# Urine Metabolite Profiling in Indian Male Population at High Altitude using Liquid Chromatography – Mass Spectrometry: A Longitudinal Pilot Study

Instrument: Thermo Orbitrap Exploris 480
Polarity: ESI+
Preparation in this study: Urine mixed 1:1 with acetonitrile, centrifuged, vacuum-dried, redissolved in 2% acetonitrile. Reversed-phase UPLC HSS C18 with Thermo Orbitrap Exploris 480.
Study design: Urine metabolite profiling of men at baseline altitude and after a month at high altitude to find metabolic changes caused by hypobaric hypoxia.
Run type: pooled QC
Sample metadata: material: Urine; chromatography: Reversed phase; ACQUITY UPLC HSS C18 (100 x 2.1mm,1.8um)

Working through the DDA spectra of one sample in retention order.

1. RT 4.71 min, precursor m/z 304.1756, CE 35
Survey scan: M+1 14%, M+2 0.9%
60.0807:32 (C3H10N+)
69.0699:5 (C5H9+)
85.0284:92 (C4H5O2+)
86.0319:2
97.0647:2
115.0752:7 (C6H11O2+)
125.0597:100 (C7H9O2+)
126.0632:6
143.0703:88 (C7H11O3+)
144.0735:6
144.1020:10 (C7H14NO2+)
161.0810:6 (C7H13O4+)
199.0968:4
209.0815:2
227.0915:23 (C11H15O5+ (loss of C3H11NO))
244.0283:2
245.1021:28 (C11H17O6+ (loss of C3H9N))
246.1053:3
304.1757:81 (precursor)
Interpretation: [M+H]+ of CAR 7:1;O2, C14H25NO6 (rule-based lipid annotation).

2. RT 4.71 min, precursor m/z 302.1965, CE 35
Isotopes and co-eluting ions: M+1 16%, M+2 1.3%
60.0808:16 (C3H10N+)
81.0699:18 (C6H9+)
85.0284:100 (C4H5O2+)
86.0318:4
95.0856:14 (C7H11+)
99.0805:4
123.0805:14 (C8H11O+)
141.0912:4 (C8H13O2+)
144.1021:4
225.1123:14 (C12H17O4+ (loss of C3H11NO))
302.1963:45 (precursor)
Interpretation: [M+H]+ of CAR 8:1;O, C15H27NO5 (rule-based lipid annotation).

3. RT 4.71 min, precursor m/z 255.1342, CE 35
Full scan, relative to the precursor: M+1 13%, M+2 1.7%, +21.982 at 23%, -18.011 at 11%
79.0542:3
82.0652:16 (C5H8N+)
84.0808:39 (C5H10N+)
85.0284:28 (C4H5O2+)
98.0601:5 (C5H8NO+)
100.0758:6 (C5H10NO+)
124.0757:7 (C7H10NO+)
126.0913:27 (C7H12NO+)
127.0947:3
130.0652:34 (C9H8N+)
149.1074:10 (C9H13N2+)
150.0914:33 (C9H12NO+)
167.1179:100 (C9H15N2O+ (loss of C3H4O3))
168.1212:8
169.1338:6 (C9H17N2O+ (loss of C3H2O3))
188.0709:9 (C11H10NO2+ (loss of CH9NO2))
209.1082:4
209.1285:43 (C11H17N2O2+ (loss of CH2O2))
210.1315:5
213.1237:21 (C10H17N2O3+ (loss of C2H2O))
237.1237:5 (C12H17N2O3+ (loss of H2O))
255.1340:3 (precursor)
Interpretation: Ion C12H19N2O4+, likely [M+H]+ of C12H18N2O4; structure open. Likely class: Carboxylic acids and derivatives. Estimated probability 0.85.
Possible structures for C12H18N2O4 [M+H]+ (probability): 2-acetamido-6-(5-oxo-2H-pyrrol-1-yl)hexanoic acid, CC(=O)NC(CCCCN1CC=CC1=O)C(=O)O: 0.31; CC#CC(=O)NCCCCC(NC(C)=O)C(=O)O (in silico): 0.03; not listed: 0.66

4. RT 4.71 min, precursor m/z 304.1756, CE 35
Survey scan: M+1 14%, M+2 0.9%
60.0808:36 (C3H10N+)
61.0842:8
74.0059:8
85.0284:100 (C4H5O2+)
86.0318:36
88.0392:11
107.0856:6 (C8H11+)
115.0754:6 (C6H11O2+)
125.0597:60 (C7H9O2+)
126.0632:60
130.0499:11 (C5H8NO3+)
138.0222:7
143.0703:56 (C7H11O3+)
144.0737:48
144.1019:11 (C7H14NO2+)
145.1055:6
162.0220:19
167.1069:7 (C10H15O2+)
200.1001:7
228.0949:21
245.1024:10 (C11H17O6+ (loss of C3H9N))
246.1055:25
Interpretation: [M+H]+ of CAR 7:1;O2, C14H25NO6 (rule-based lipid annotation). Only the carbons, unsaturation and extra oxygens of the chain are known.

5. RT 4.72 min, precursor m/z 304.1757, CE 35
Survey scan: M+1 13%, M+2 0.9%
60.0808:35 (C3H10N+)
69.0699:5 (C5H9+)
85.0284:100 (C4H5O2+)
86.0317:4
97.0648:6 (C6H9O+)
115.0754:13 (C6H11O2+)
125.0597:79 (C7H9O2+)
126.0631:6
143.0703:71 (C7H11O3+)
144.0738:5
144.1019:11 (C7H14NO2+)
161.0811:5 (C7H13O4+)
199.0964:15 (C10H15O4+)
227.0914:25 (C11H15O5+ (loss of C3H11NO))
228.0944:3
244.0275:5
245.1020:30 (C11H17O6+ (loss of C3H9N))
246.1067:3
304.1756:78 (precursor)
Interpretation: CAR 7:1;O2, C14H25NO6, [M+H]+; acylcarnitine by its class-specific fragments. The places of the oxygens and of any double bond are not determined.

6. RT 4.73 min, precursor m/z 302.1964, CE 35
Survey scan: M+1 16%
60.0808:13 (C3H10N+)
81.0699:17 (C6H9+)
85.0284:100 (C4H5O2+)
86.0319:5
95.0856:15 (C7H11+)
99.0805:4
123.0805:14 (C8H11O+)
141.0910:7 (C8H13O2+)
144.1023:3
225.1125:14 (C12H17O4+ (loss of C3H11NO))
226.1160:2
302.1964:47 (precursor)
Interpretation: Fragments are those of a acylcarnitine. Mass fits CAR 8:1;O, C15H27NO5, as [M+H]+.

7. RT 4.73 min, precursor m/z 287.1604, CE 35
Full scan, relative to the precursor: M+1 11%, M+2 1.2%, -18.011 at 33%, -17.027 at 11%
60.0808:18 (C3H10N+)
81.0699:6 (C6H9+)
84.0444:11 (C4H6NO+)
85.0284:46 (C4H5O2+)
85.0648:56 (C5H9O+)
95.0855:14 (C7H11+)
99.0805:19 (C6H11O+)
101.0711:7 (C4H9N2O+)
114.0662:4
122.0270:4
123.0805:12 (C8H11O+)
125.0234:4 (C6H5O3+)
127.0754:100 (C7H11O2+)
129.0659:12 (C5H9N2O2+)
130.0499:36 (C5H8NO3+)
140.1072:4
141.0911:4
144.1019:5 (C7H14NO2+)
145.0860:5 (C7H13O3+)
147.0765:17 (C5H11N2O3+)
158.1177:7 (C8H16NO2+)
229.1073:21 (C11H17O5+ (loss of C2H6N2))
Interpretation: Tentative composition C13H23N2O5+. Estimated probability 0.83.

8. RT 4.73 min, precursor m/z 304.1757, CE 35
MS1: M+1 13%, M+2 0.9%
60.0808:32 (C3H10N+)
74.0059:30
81.0699:12 (C6H9+)
85.0284:100 (C4H5O2+)
85.0649:12 (C5H9O+)
86.0318:26
88.0394:15 (C3H6NO2+)
115.0753:14 (C6H11O2+)
120.0114:24
125.0598:34 (C7H9O2+)
126.0630:32
127.0754:24 (C7H11O2+)
130.0499:15 (C5H8NO3+)
138.0220:20
143.0703:39 (C7H11O3+)
144.0737:30
162.0220:89
167.1067:14 (C10H15O2+)
199.0602:22
200.1001:16
228.0950:17
246.1057:22
Interpretation: Fragments are those of a acylcarnitine. Mass fits CAR 7:1;O2, C14H25NO6, as [M+H]+.

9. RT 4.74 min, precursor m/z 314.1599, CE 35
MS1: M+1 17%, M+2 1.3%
60.0808:8 (C3H10N+)
79.0542:4 (C6H7+)
85.0284:100 (C4H5O2+)
86.0318:4
107.0492:9 (C7H7O+)
125.0598:5 (C7H9O2+)
135.0442:13 (C8H7O2+)
144.1021:4
153.0547:8 (C8H9O3+)
209.0809:17 (C11H13O4+)
210.0845:2
237.0761:3
255.0866:7 (C12H15O6+ (loss of C3H9N))
314.1602:19 (precursor)
Interpretation: Ion formula C15H24NO6+; adduct and structure open. Likely class: Fatty Acyls. Estimated probability 1.00.

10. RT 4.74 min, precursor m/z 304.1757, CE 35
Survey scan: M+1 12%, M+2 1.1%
60.0808:32 (C3H10N+)
69.0699:8 (C5H9+)
85.0284:100 (C4H5O2+)
86.0318:9
93.0700:5 (C7H9+)
97.0649:5 (C6H9O+)
115.0754:19 (C6H11O2+)
125.0597:63 (C7H9O2+)
126.0632:4
143.0703:54 (C7H11O3+)
144.0740:3
144.1020:9 (C7H14NO2+)
161.0806:4
199.0965:37 (C10H15O4+)
200.1003:4
227.0913:21 (C11H15O5+ (loss of C3H11NO))
228.0957:4
244.0280:7
245.1023:23 (C11H17O6+ (loss of C3H9N))
246.1062:4
268.0275:3
304.1759:73 (precursor)
Interpretation: Fragments are those of a acylcarnitine. Mass fits CAR 7:1;O2, C14H25NO6, as [M+H]+. Only the carbons, unsaturation and extra oxygens of the chain are known.

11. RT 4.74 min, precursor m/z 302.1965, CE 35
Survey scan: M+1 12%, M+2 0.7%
60.0808:15 (C3H10N+)
81.0699:16 (C6H9+)
85.0284:100 (C4H5O2+)
86.0318:4
95.0856:13 (C7H11+)
99.0805:3
123.0805:15 (C8H11O+)
141.0910:7 (C8H13O2+)
144.1019:3
167.0165:4
225.1123:14 (C12H17O4+ (loss of C3H11NO))
302.1964:48 (precursor)
Interpretation: acylcarnitine; CAR 8:1;O; C15H27NO5; [M+H]+.

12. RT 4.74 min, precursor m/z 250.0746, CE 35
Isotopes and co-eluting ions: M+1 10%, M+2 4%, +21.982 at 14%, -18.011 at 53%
69.0335:16 (C4H5O+)
76.0216:31 (C2H6NS+)
84.0444:15 (C4H6NO+)
88.0394:5 (C3H6NO2+)
99.0265:4
102.0550:13 (C4H8NO2+)
116.0528:3
118.0322:50 (C4H8NOS+)
119.0162:40 (C4H7O2S+)
127.0212:5 (C6H7OS+)
130.0500:12 (C5H8NO3+)
144.0478:100 (C6H10NOS+)
145.0514:6
146.0272:17 (C5H8NO2S+)
162.0584:48 (C6H12NO2S+ (loss of C3H4O3))
163.0623:3
168.0479:34 (C8H10NOS+ (loss of CH6O4))
186.0585:26 (C8H12NO2S+ (loss of CH2O2 + H2O))
190.0535:21 (C7H12NO3S+ (loss of C2H4O2))
191.0374:34 (C7H11O4S+ (loss of C2H5NO))
204.0690:27 (C8H14NO3S+ (loss of CH2O2))
208.0640:11 (C7H14NO4S+ (loss of C2H2O))
Interpretation: Ion C9H16NO5S+, likely [M+H]+ of C9H15NO5S; structure open. Likely class: Carboxylic acids and derivatives. Estimated probability 0.99.
Possible structures for C9H15NO5S [M+H]+ (probability): CC(=O)NC(CSCC(C)C(=O)O)C(=O)O: 0.35; 3-[(2R)-2-acetamido-2-carboxyethyl]sulfanylbutanoic acid, CC(=O)NC(CSC(C)CC(=O)O)C(=O)O: 0.26; not listed: 0.39

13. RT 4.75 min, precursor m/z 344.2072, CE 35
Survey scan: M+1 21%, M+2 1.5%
57.0335:9 (C3H5O+)
60.0808:12 (C3H10N+)
72.0808:7 (C4H10N+)
79.0542:5 (C6H7+)
81.0699:5 (C6H9+)
85.0284:100 (C4H5O2+)
86.0318:5
93.0700:5 (C7H9+)
95.0856:15 (C7H11+)
107.0493:8 (C7H7O+)
116.0707:5 (C5H10NO2+)
119.0857:12 (C9H11+)
123.0806:16 (C8H11O+)
137.0961:9 (C9H13O+)
144.1019:7 (C7H14NO2+)
147.0806:10 (C10H11O+)
157.0496:8 (C7H9O4+)
165.0911:18 (C10H13O2+)
177.0548:18 (C10H9O3+)
224.0380:5
248.1280:7 (C14H18NO3+ (loss of C3H12O3))
344.2070:42 (precursor)
Interpretation: Fragments are those of a acylcarnitine. Mass fits CAR 10:2;O2, C17H29NO6, as [M+H]+.

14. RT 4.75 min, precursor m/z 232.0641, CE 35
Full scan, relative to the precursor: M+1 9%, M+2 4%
60.0444:2
69.0335:3
74.0060:2
76.0215:3
84.0444:8 (C4H6NO+)
99.0263:8 (C5H7S+)
102.0549:7 (C4H8NO2+)
116.0529:6 (C5H10NS+)
118.0321:2
119.0162:16 (C4H7O2S+)
127.0212:9 (C6H7OS+)
144.0478:100 (C6H10NOS+ (loss of C3H4O3))
145.0319:2
145.0514:8
162.0583:48 (C6H12NO2S+ (loss of C3H2O2))
163.0621:3
168.0478:27 (C8H10NOS+ (loss of CH2O2 + H2O))
169.0514:2
186.0584:9 (C8H12NO2S+ (loss of CH2O2))
204.0692:6 (C8H14NO3S+ (loss of CO))
Interpretation: Ion formula C9H14NO4S+; adduct and structure open. Likely class: Carboxylic acids and derivatives. Estimated probability 1.00.

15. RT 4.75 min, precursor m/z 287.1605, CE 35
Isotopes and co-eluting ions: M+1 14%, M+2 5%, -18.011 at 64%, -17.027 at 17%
60.0808:18 (C3H10N+)
81.0699:3
84.0444:5 (C4H6NO+)
85.0284:42 (C4H5O2+)
85.0648:78 (C5H9O+)
95.0856:8 (C7H11+)
99.0805:8 (C6H11O+)
101.0709:6 (C4H9N2O+)
102.0549:3
109.0648:3
114.0660:5
123.0805:7 (C8H11O+)
127.0754:100 (C7H11O2+)
129.0660:7 (C5H9N2O2+)
130.0498:19 (C5H8NO3+)
141.0911:4 (C8H13O2+)
142.1226:3
144.1019:6 (C7H14NO2+)
145.0860:7 (C7H13O3+)
147.0764:7 (C5H11N2O3+)
158.1178:3
229.1072:22 (C11H17O5+ (loss of C2H6N2))
Interpretation: Tentative composition C13H23N2O5+. Likely class: Carboxylic acids and derivatives. Estimated probability 0.83.

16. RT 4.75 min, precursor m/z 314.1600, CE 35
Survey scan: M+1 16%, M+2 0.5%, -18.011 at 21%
60.0808:10 (C3H10N+)
79.0543:4
85.0284:100 (C4H5O2+)
86.0318:4
107.0492:12 (C7H7O+)
125.0595:4
135.0441:16 (C8H7O2+)
144.1020:3
153.0547:10 (C8H9O3+)
209.0810:20 (C11H13O4+)
210.0848:2
237.0762:3
255.0865:8 (C12H15O6+ (loss of C3H9N))
314.1602:20 (precursor)
Interpretation: Ion formula C15H24NO6+; adduct and structure open. Likely class: Fatty Acyls. Estimated probability 1.00.

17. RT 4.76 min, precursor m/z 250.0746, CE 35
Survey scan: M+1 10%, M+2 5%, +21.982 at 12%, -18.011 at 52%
69.0335:17 (C4H5O+)
76.0215:34 (C2H6NS+)
84.0444:16 (C4H6NO+)
88.0393:4 (C3H6NO2+)
99.0263:5 (C5H7S+)
102.0550:13 (C4H8NO2+)
118.0321:55 (C4H8NOS+)
119.0162:49 (C4H7O2S+)
127.0214:4 (C6H7OS+)
130.0499:14 (C5H8NO3+)
144.0478:100 (C6H10NOS+)
145.0513:6
146.0270:17 (C5H8NO2S+)
162.0584:52 (C6H12NO2S+ (loss of C3H4O3))
168.0478:34 (C8H10NOS+ (loss of CH6O4))
169.0511:4
186.0585:27 (C8H12NO2S+ (loss of CH2O2 + H2O))
190.0534:23 (C7H12NO3S+ (loss of C2H4O2))
191.0373:36 (C7H11O4S+ (loss of C2H5NO))
204.0690:30 (C8H14NO3S+ (loss of CH2O2))
205.0725:4
208.0639:12 (C7H14NO4S+ (loss of C2H2O))
Interpretation: Ion C9H16NO5S+, likely [M+H]+ of C9H15NO5S; structure open. Likely class: Carboxylic acids and derivatives. Estimated probability 0.99.
Possible structures for C9H15NO5S [M+H]+ (probability): CC(=O)NC(CSCC(C)C(=O)O)C(=O)O: 0.35; 3-[(2R)-2-acetamido-2-carboxyethyl]sulfanylbutanoic acid, CC(=O)NC(CSC(C)CC(=O)O)C(=O)O: 0.26; not listed: 0.39

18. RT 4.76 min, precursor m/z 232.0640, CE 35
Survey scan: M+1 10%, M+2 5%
60.0444:2
69.0335:4
84.0444:10 (C4H6NO+)
99.0264:8 (C5H7S+)
102.0549:7 (C4H8NO2+)
116.0528:5 (C5H10NS+)
118.0321:2
119.0161:15 (C4H7O2S+)
127.0212:8 (C6H7OS+)
144.0478:100 (C6H10NOS+ (loss of C3H4O3))
145.0318:3
145.0514:6
162.0583:52 (C6H12NO2S+ (loss of C3H2O2))
163.0622:3
168.0478:26 (C8H10NOS+ (loss of CH2O2 + H2O))
169.0513:2
186.0583:9 (C8H12NO2S+ (loss of CH2O2))
204.0689:7 (C8H14NO3S+ (loss of CO))
Interpretation: Ion formula C9H14NO4S+; adduct and structure open. Likely class: Carboxylic acids and derivatives. Estimated probability 1.00.

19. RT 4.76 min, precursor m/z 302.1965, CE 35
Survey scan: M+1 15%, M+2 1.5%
60.0807:12 (C3H10N+)
81.0699:11 (C6H9+)
85.0284:100 (C4H5O2+)
86.0317:4
95.0856:11 (C7H11+)
99.0805:4
123.0805:14 (C8H11O+)
141.0912:4
144.1019:4 (C7H14NO2+)
167.0161:4
213.0216:2
225.1123:12 (C12H17O4+ (loss of C3H11NO))
302.1963:40 (precursor)
Interpretation: acylcarnitine; CAR 8:1;O; C15H27NO5; [M+H]+.

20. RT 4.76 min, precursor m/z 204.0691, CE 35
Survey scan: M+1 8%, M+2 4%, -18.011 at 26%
60.0444:3
69.0335:6 (C4H5O+)
74.0059:5 (C2H4NS+)
84.0444:8 (C4H6NO+)
99.0263:14 (C5H7S+)
101.0419:3
102.0550:3
116.0528:11 (C5H10NS+ (loss of C3H4O3))
117.0371:3
127.0212:16 (C6H7OS+ (loss of C2H7NO2))
144.0478:100 (C6H10NOS+ (loss of C2H4O2))
145.0318:3
145.0514:7
162.0583:31 (C6H12NO2S+ (loss of C2H2O))
163.0620:2
168.0478:16 (C8H10NOS+ (loss of 2 H2O))
Interpretation: Ion formula C8H14NO3S+; adduct and structure open. Possibly formed in the source. Estimated probability 1.00.
